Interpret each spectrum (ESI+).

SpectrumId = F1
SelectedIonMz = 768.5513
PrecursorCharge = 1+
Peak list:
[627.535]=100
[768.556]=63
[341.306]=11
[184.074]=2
Ion formula C43H79NO8P+; adduct and structure open. Likely class: Glycerophospholipids. Eluted at 419 s.
Assigned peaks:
- 768.556 C43H79NO8P+ (precursor)
- 627.535 C41H71O4+
- 341.306 C21H41O3+

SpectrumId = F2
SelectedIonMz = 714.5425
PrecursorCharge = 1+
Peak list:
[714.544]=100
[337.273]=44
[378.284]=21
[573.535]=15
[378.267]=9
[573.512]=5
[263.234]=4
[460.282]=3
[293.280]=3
Ion formula C40H77NO7P+; adduct and structure open. Likely class: Glycerophospholipids. Eluted at 424 s.
Assigned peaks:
- 714.544 C40H77NO7P+ (precursor)
- 573.535 C35H74O3P+
- 460.282 C23H43NO6P+
- 337.273 C21H37O3+

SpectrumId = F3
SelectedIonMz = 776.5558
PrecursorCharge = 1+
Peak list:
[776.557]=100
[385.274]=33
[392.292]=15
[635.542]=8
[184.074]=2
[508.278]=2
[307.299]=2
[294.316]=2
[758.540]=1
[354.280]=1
Ion formula C45H79NO7P+; adduct and structure open. Eluted at 432 s.
Assigned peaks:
- 776.557 C45H79NO7P+ (precursor)
- 635.542 C43H71O3+
- 392.292 C20H43NO4P+
- 385.274 C25H37O3+
- 307.299 C21H39O+
- 294.316 C20H40N+
- 184.074 C5H15NO4P+

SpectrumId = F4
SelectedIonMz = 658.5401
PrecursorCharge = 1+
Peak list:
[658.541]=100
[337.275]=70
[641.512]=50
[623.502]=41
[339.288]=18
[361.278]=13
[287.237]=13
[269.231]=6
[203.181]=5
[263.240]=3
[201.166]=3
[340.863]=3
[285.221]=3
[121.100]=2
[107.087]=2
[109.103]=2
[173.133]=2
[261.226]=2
Level 3: C41H68O5 | [M+NH4]+ | DG 18:2_20:4 or isomer. Chain lengths come from the fragments; sn-positions and double-bond positions are open. Eluted at 434 s.
Assigned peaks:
- 658.541 C41H72NO5+ (precursor)
- 641.512 C41H69O5+ (NH3 lost)
- 623.502 C41H67O4+ (H2O + NH3 lost)
- 361.278 C26H35N+•
- 339.288 C21H39O3+
- 337.275 C21H37O3+
- 287.237 C20H31O+
- 203.181 C15H23+
- 173.133 C13H17+

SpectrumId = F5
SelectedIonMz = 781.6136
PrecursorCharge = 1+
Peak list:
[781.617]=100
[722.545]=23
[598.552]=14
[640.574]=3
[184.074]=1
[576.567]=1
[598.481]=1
Ion C43H87N2NaO6P+, likely [M+Na]+ of C43H87N2O6P; structure open. Eluted at 434 s.
Assigned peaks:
- 781.617 C43H87N2NaO6P+ (precursor)
- 722.545 C40H78NNaO6P+ (C3H9N lost)
- 640.574 C37H80NNaO3P+

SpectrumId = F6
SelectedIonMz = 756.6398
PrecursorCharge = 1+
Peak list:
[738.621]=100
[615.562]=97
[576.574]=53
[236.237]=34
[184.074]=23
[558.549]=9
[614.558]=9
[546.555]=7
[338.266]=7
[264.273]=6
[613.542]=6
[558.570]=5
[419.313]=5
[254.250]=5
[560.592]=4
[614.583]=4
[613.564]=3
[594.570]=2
Ion C44H86NO8+, likely [M+H]+ of C44H85NO8; structure open. Likely class: Sphingolipids. Eluted at 442 s.
Assigned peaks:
- 738.621 C44H84NO7+ (H2O lost)
- 613.542 C37H73O6+
- 576.574 C38H74NO2+
- 558.549 C34H72NO4+
- 236.237 C16H30N+
- 184.074 C9H12O4+•

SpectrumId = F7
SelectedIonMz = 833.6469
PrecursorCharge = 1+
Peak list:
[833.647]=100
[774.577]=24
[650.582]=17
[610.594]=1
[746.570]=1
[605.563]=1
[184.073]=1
[M+Na]+ of SM 42:3;O2, C47H91N2O6P. Eluted at 443 s.
Assigned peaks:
- 833.647 C47H91N2NaO6P+ (precursor)
- 774.577 C44H82NNaO6P+ (C3H9N lost)

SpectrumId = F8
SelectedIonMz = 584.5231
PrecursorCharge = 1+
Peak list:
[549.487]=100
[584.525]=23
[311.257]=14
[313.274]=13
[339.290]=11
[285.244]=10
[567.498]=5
Ion C35H70NO5+, likely [M+NH4]+ of C35H66O5; structure open. Likely class: Glycerolipids. Eluted at 447 s.
Assigned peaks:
- 584.525 C35H70NO5+ (precursor)
- 567.498 C35H67O5+ (NH3 lost)
- 549.487 C35H65O4+ (H2O + NH3 lost)
- 339.290 C21H39O3+
- 313.274 C19H37O3+
- 311.257 C19H35O3+
- 285.244 C17H33O3+

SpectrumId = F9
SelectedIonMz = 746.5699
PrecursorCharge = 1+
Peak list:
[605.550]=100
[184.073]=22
Ion formula C41H81NO8P+; adduct and structure open. Eluted at 447 s.
Assigned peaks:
- 605.550 C39H73O4+
- 184.073 C5H15NO4P+

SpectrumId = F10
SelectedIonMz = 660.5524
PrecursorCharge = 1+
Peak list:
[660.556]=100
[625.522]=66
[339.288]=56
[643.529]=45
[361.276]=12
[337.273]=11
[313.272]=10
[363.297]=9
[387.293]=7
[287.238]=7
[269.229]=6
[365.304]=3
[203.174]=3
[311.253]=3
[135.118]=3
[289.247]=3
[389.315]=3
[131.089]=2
Level 3: DG 38:5 | C41H70O5 | [M+NH4]+. Only the total of carbons and double bonds is known. Eluted at 452 s.
Assigned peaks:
- 660.556 C41H74NO5+ (precursor)
- 643.529 C41H71O5+ (NH3 lost)
- 625.522 C41H69O4+ (H2O + NH3 lost)
- 365.304 C23H41O3+
- 361.276 C23H37O3+
- 339.288 C21H39O3+
- 337.273 C21H37O3+
- 313.272 C19H37O3+
- 287.238 C20H31O+
- 135.118 C10H15+

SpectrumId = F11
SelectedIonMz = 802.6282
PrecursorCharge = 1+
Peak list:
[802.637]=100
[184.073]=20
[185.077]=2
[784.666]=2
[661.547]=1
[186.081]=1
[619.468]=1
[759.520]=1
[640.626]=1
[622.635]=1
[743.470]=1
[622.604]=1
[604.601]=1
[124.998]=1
[M+H]+ of PC 37:1, C45H88NO8P (rule-based lipid annotation). Only the total of carbons and double bonds is known. Eluted at 461 s.
Assigned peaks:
- 802.637 C45H89NO8P+ (precursor)
- 619.468 C34H68O7P+
- 184.073 C5H15NO4P+

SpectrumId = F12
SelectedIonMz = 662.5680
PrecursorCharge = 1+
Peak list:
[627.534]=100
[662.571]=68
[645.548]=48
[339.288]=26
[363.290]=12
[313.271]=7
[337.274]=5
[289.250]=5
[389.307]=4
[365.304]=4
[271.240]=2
Level 3: DG 38:4 | C41H72O5 | [M+NH4]+. Sum composition; the individual chains are not resolved. Eluted at 473 s.
Assigned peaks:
- 662.571 C41H76NO5+ (precursor)
- 645.548 C41H73O5+ (NH3 lost)
- 627.534 C41H71O4+ (H2O + NH3 lost)
- 389.307 C25H41O3+
- 363.290 C23H39O3+
- 339.288 C21H39O3+
- 337.274 C21H37O3+

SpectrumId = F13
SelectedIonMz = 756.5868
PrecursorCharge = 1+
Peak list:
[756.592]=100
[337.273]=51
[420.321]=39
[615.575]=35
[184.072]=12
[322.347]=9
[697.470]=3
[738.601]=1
Ion formula C43H83NO7P+; adduct and structure open. Eluted at 475 s.
Assigned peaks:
- 756.592 C43H83NO7P+ (precursor)
- 615.575 C41H75O3+
- 337.273 C21H37O3+
- 322.347 C22H44N+
- 184.072 C9H12O4+•

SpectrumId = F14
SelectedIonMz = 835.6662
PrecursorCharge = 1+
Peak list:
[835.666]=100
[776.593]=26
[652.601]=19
[M+Na]+ of SM 42:2;O2, C47H93N2O6P. Eluted at 476 s.
Assigned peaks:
- 835.666 C47H93N2NaO6P+ (precursor)
- 776.593 C44H84NNaO6P+ (C3H9N lost)

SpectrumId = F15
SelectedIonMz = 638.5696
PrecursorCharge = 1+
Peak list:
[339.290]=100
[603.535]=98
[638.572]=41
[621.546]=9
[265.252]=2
Ion C39H76NO5+, likely [M+NH4]+ of C39H72O5; structure open. Eluted at 480 s.
Assigned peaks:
- 638.572 C39H76NO5+ (precursor)
- 621.546 C39H73O5+ (NH3 lost)
- 603.535 C39H71O4+ (H2O + NH3 lost)
- 339.290 C21H39O3+

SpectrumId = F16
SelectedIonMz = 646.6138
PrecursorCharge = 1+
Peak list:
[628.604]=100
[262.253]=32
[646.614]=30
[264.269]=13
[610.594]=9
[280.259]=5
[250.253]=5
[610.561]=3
Ion C42H80NO3+, likely [M+H]+ of C42H79NO3; structure open. Likely class: Sphingolipids. Eluted at 486 s.
Assigned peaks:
- 646.614 C42H80NO3+ (precursor)
- 628.604 C42H78NO2+ (H2O lost)
- 610.594 C42H76NO+ (2 H2O lost)
- 264.269 C18H34N+
- 262.253 C18H32N+
- 250.253 C17H32N+

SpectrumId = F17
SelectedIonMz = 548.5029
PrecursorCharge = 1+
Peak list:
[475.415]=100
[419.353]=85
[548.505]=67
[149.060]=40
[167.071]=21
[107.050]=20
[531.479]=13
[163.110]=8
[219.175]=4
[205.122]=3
Ion formula C35H66NO3+; adduct and structure open. Likely class: Fatty Acyls. Eluted at 490 s.
Assigned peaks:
- 548.505 C35H66NO3+ (precursor)
- 531.479 C35H63O3+ (NH3 lost)
- 475.415 C31H55O3+ (C4H11N lost)
- 419.353 C27H47O3+
- 167.071 C9H11O3+
- 149.060 C9H9O2+
- 107.050 C7H7O+

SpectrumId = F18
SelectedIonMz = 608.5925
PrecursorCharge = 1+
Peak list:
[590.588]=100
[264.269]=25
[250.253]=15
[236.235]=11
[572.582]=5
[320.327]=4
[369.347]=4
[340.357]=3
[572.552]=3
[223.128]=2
Ion C39H78NO3+, likely [M+H]+ of C39H77NO3; structure open. Eluted at 491 s.
Assigned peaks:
- 590.588 C39H76NO2+ (H2O lost)
- 264.269 C18H34N+
- 250.253 C17H32N+

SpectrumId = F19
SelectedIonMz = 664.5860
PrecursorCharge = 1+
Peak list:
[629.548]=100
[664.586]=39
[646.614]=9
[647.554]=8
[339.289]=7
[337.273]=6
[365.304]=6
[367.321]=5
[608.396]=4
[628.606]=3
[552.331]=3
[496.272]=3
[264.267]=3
Best ion formula, uncertain: C41H78NO5+. Eluted at 491 s.
Assigned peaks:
- 664.586 C41H78NO5+ (precursor)
- 629.548 C41H73O4+ (H2O + NH3 lost)
- 367.321 C23H43O3+
- 365.304 C23H41O3+
- 339.289 C21H39O3+
- 337.273 C21H37O3+

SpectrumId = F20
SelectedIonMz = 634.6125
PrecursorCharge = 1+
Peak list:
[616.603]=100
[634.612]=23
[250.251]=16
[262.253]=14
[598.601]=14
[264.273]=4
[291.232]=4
Ion C41H80NO3+, likely [M+H]+ of C41H79NO3; structure open. Eluted at 495 s.
Assigned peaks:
- 634.612 C41H80NO3+ (precursor)
- 616.603 C41H78NO2+ (H2O lost)
- 262.253 C18H32N+

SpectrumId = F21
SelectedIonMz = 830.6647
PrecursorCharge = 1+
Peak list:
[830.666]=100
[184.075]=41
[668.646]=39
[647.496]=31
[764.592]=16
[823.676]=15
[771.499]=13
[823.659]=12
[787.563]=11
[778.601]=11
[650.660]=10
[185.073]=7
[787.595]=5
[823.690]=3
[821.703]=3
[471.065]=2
phosphatidylcholine; PC 39:1; C47H92NO8P; [M+H]+. Only the total of carbons and double bonds is known. Eluted at 497 s.
Assigned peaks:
- 830.666 C47H93NO8P+ (precursor)
- 764.592 C45H83NO6P+ (C2H10O2 lost)
- 650.660 C46H84N+
- 184.075 C12H10NO+

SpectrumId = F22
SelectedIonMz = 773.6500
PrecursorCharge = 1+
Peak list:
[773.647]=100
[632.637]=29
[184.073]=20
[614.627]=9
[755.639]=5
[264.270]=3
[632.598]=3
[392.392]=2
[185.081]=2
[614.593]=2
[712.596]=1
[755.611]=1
Formula only (level 4): ion C44H90N2O6P+; adduct uncertain. Eluted at 499 s.
Assigned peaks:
- 773.647 C44H90N2O6P+ (precursor)
- 755.639 C44H88N2O5P+ (H2O lost)
- 632.637 C42H82NO2+
- 632.598 C41H78NO3+
- 614.627 C42H80NO+
- 392.392 C26H50NO+
- 264.270 C18H34N+
- 184.073 C5H15NO4P+

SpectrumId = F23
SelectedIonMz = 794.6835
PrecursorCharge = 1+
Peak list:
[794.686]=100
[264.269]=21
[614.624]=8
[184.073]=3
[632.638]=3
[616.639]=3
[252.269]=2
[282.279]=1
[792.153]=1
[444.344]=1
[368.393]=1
Ion C48H92NO7+, likely [M+H-H2O]+ of C48H93NO8; structure open. Likely class: Sphingolipids. Eluted at 499 s.
Assigned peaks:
- 794.686 C48H92NO7+ (precursor)
- 632.638 C42H82NO2+
- 616.639 C42H82NO+
- 614.624 C42H80NO+
- 282.279 C18H36NO+
- 264.269 C18H34N+
- 252.269 C17H34N+
- 184.073 C9H12O4+•

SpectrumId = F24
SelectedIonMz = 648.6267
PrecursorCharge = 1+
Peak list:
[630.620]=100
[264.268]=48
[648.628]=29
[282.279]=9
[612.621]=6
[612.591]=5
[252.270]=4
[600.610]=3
[M+H]+ of Cer 18:1;O2/24:1, C42H81NO3 (rule-based lipid annotation). Eluted at 500 s.
Assigned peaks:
- 648.628 C42H82NO3+ (precursor)
- 630.620 C42H80NO2+ (H2O lost)
- 282.279 C18H36NO+
- 264.268 C18H34N+
- 252.270 C17H34N+

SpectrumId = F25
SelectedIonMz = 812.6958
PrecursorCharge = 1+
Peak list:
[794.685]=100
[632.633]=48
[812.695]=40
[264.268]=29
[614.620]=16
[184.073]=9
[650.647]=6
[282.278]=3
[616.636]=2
Ion C48H94NO8+, likely [M+H]+ of C48H93NO8; structure open. Eluted at 500 s.
Assigned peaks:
- 812.695 C48H94NO8+ (precursor)
- 794.685 C48H92NO7+ (H2O lost)
- 650.647 C42H84NO3+
- 632.633 C42H82NO2+
- 614.620 C42H80NO+
- 264.268 C18H34N+

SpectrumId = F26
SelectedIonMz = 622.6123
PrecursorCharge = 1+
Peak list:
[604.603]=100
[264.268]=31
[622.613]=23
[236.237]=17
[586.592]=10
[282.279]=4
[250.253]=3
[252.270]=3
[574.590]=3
Level 3: Cer 40:1;O2 | C40H79NO3 | [M+H]+. Eluted at 508 s.
Assigned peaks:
- 622.613 C40H80NO3+ (precursor)
- 604.603 C40H78NO2+ (H2O lost)
- 586.592 C40H76NO+ (2 H2O lost)
- 282.279 C18H36NO+
- 264.268 C18H34N+
- 236.237 C16H30N+

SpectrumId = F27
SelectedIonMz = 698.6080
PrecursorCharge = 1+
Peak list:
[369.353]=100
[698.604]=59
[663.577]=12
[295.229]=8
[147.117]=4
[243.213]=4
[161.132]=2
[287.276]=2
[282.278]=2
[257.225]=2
Ion C45H80NO4+, likely [M+NH4]+ of C45H76O4; structure open. Eluted at 513 s.
Assigned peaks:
- 698.604 C45H80NO4+ (precursor)
- 369.353 C27H45+

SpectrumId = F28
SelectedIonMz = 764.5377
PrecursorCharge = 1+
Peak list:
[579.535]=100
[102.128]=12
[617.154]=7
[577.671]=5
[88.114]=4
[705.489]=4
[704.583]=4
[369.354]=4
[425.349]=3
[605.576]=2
PS 34:0, C40H78NO10P, [M+H]+; phosphatidylserine by its class-specific fragments. Sum composition; the individual chains are not resolved. Eluted at 516 s.
Assigned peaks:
- 579.535 C37H71O4+
- 102.128 C6H16N+

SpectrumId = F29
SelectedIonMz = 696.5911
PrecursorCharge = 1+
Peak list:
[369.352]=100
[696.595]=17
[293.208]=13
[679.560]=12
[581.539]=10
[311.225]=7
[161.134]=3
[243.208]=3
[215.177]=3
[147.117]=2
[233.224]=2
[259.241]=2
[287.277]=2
Ion C45H78NO4+, likely [M+NH4]+ of C45H74O4; structure open. Eluted at 524 s.
Assigned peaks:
- 696.595 C45H78NO4+ (precursor)
- 369.352 C27H45+

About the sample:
Method: QTOF positive mode
Run type: pooled QC
Study: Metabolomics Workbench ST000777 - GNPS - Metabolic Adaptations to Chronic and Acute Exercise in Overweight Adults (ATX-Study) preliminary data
Tags: Metabolomics Workbench, ST000777, MS analysis
MassIVE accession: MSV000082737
